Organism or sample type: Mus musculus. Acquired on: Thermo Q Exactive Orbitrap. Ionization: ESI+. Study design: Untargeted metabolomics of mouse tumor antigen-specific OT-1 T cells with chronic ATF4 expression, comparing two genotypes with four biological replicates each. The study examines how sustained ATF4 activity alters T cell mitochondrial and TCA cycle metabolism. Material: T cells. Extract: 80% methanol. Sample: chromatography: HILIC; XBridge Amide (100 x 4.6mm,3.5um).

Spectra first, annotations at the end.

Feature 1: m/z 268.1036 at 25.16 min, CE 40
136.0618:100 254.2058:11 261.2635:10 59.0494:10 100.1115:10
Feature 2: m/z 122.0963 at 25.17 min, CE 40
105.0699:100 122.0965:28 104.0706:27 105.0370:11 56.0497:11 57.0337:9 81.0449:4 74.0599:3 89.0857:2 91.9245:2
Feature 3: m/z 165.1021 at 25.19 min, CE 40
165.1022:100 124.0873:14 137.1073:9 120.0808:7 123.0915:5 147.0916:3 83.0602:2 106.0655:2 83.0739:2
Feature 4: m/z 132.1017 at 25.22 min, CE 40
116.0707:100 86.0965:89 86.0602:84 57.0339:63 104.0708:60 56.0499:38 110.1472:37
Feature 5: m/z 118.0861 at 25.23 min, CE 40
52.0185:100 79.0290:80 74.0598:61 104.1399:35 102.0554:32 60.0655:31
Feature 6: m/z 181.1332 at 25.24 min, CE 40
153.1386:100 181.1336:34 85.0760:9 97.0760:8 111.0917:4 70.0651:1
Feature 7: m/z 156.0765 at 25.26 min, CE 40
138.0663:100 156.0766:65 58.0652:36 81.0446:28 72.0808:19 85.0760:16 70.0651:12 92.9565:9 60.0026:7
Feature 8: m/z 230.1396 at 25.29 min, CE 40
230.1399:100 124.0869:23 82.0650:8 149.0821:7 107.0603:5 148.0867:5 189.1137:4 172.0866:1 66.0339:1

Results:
1 (268.1036): The ion is C10H14N5O4+. Confidence 0.92.
Ranked candidates for C10H13N5O4 [M+H]+: Adenosine, Nc1ncnc2c1ncn2C1OC(CO)C(O)C1O: 0.30; 2-(hydroxymethyl)-5-(2-imino-1H-purin-9-yl)oxolane-3,4-diol, N=c1nc2c(c[nH]1)ncn2C1OC(CO)C(O)C1O: 0.05; none of these: 0.65
Annotated peaks: 59.0494 C3H7O+; 136.0618 C5H6N5+
2 (122.0963): Ion C8H12N+, likely [M+H]+ of C8H11N; structure open.
Ranked candidates for C8H11N [M+H]+: Phenethylamine, NCCc1ccccc1: 0.18; 2,6-Xylidine, Cc1cccc(C)c1N: 0.04; none of these: 0.78
Annotated peaks: 56.0497 C3H6N+ (loss of C5H6); 105.0699 C8H9+ (loss of NH3); 122.0965 precursor
3 (165.1021): The ion is C9H13N2O+.
Ranked candidates for C9H12N2O [M+H]+: NC(=O)C(N)Cc1ccccc1: 0.16; none of these: 0.84
Annotated peaks: 83.0602 C4H7N2+ (loss of C5H6O); 106.0655 C7H8N+ (loss of C2H5NO); 120.0808 C8H10N+ (loss of CH3NO); 123.0915 C7H11N2+ (loss of C2H2O); 137.1073 C8H13N2+ (loss of CO); 147.0916 C9H11N2+ (loss of H2O); 165.1022 precursor
4 (132.1017): The ion is C6H14NO2+. Confidence 1.00.
Annotated peaks: 56.0499 C3H6N+ (loss of C3H8O2); 57.0339 C3H5O+ (loss of C3H9NO); 86.0602 C4H8NO+ (loss of C2H6O); 86.0965 C5H12N+ (loss of CH2O2); 104.0708 C4H10NO2+ (loss of C2H4); 116.0707 C5H10NO2+ (loss of CH4)
5 (118.0861): The ion is C5H12NO2+.
Annotated peaks: 52.0185 C3H2N+ (loss of C2H10O2); 74.0598 C3H8NO+ (loss of C2H4O); 102.0554 C4H8NO2+ (loss of CH4)
6 (181.1332): The ion is C10H17N2O+. Confidence 0.99.
Ranked candidates for C10H18N2O2 [M+H-H2O]+: 2-(3-cyanopropylamino)-4-methylpentanoic acid, CC(C)CC(NCCCC#N)C(=O)O: 0.28; none of these: 0.72
Annotated peaks: 85.0760 C4H9N2+ (loss of C6H8O); 97.0760 C5H9N2+ (loss of C5H8O); 153.1386 C9H17N2+ (loss of CO); 181.1336 precursor
7 (156.0765): Ion C6H10N3O2+, likely [M+H]+ of C6H9N3O2; structure open. Confidence 0.97.
Ranked candidates for C6H9N3O2 [M+H]+: Bacimethrin, COc1ncc(CO)c(N)n1: 0.06; 5-(hydroxymethyl)-6-(methylamino)-1H-pyrimidin-2-one, CNc1[nH]c(=O)ncc1CO: 0.04; 4-amino-5-(hydroxymethyl)-1-methylpyrimidin-2-one, Cn1cc(CO)c(N)nc1=O: 0.03; none of these: 0.87
Annotated peaks: 58.0652 C3H8N+ (loss of C3H2N2O2); 70.0651 C4H8N+ (loss of C2H2N2O2); 72.0808 C4H10N+ (loss of C2N2O2); 81.0446 C4H5N2+ (loss of C2H5NO2); 85.0760 C4H9N2+ (loss of C2HNO2); 138.0663 C6H8N3O+ (loss of H2O); 156.0766 precursor
8 (230.1396): The ion is C12H16N5+. Likely class: Diazines.
Annotated peaks: 82.0650 C5H8N+; 107.0603 C6H7N2+; 124.0869 C6H10N3+; 148.0867 C8H10N3+ (loss of C4H6N2); 149.0821 C7H9N4+ (loss of C5H7N); 189.1137 C10H13N4+ (loss of C2H3N); 230.1399 precursor
